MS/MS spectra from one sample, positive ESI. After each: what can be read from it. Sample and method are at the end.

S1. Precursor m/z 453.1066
84.9604,51
131.0491,94 [C9H7O+]
179.0013,41 [C5H7O5S+]
193.0175,29
197.0118,83 [C5H9O6S+]
205.0170,80 [C7H9O5S+]
211.0286,62
223.0277,224 [C7H11O6S+]
233.0118,46 [C8H9O6S+]
239.0219,32
241.0380,307 [C7H13O7S+]
251.0227,99 [C8H11O7S+]
259.0488,130 [C7H15O8S+]
269.0331,1000 [C8H13O8S+]
287.0433,245 [C8H15O9S+]
327.0526,22
329.0913,17
335.0599,24
341.0703,17
345.0636,25
353.0692,134 [C16H17O7S+]
371.0804,42 [C16H19O8S+]
Interpretation: Formula only (level 4): ion C17H25O12S+; adduct uncertain. Observed at 160 s.

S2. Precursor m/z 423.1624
207.0627,151 [C9H12NaO4+]
221.0788,6
225.0731,8
239.0887,233 [C10H16NaO5+]
391.1360,300 [C18H24NaO8+]
405.1505,13 [C19H26NaO8+]
423.1621,1000 [precursor]
Interpretation: Ion C19H28NaO9+, likely [M+Na]+ of C19H28O9; structure open. Observed at 161 s.

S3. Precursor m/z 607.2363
129.9788,23
191.0251,20
207.0628,185 [C9H12NaO4+]
239.0891,99 [C10H16NaO5+]
391.1358,606 [C18H24NaO8+]
423.1620,706 [C19H28NaO9+]
575.2095,229 [C27H36NaO12+]
607.2360,1000 [precursor]
Interpretation: Ion C28H40NaO13+, likely [M+Na]+ of C28H40O13; structure open. Observed at 159 s.

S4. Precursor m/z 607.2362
67.0160,21
120.1607,23
181.8066,21
207.0621,201 [C9H12NaO4+]
239.0886,143 [C10H16NaO5+]
313.9103,23
391.1354,758 [C18H24NaO8+]
409.1460,24
423.1623,814 [C19H28NaO9+]
521.2407,26
575.2094,232 [C27H36NaO12+]
607.2357,1000 [precursor]
Interpretation: Ion C28H40NaO13+, likely [M+Na]+ of C28H40O13; structure open. Observed at 160 s.

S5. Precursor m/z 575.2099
84.9811,13
132.0784,12
207.0627,197 [C9H12NaO4+]
391.1359,1000 [C18H24NaO8+]
575.2095,885 [precursor]
Interpretation: Ion formula C27H36NaO12+; adduct and structure open. Observed at 160 s.

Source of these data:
Source: Aucuba japonica
Instrument: Orbitrap Fusion
Setting: botanical garden, adult live plants
Material: leaf
Title: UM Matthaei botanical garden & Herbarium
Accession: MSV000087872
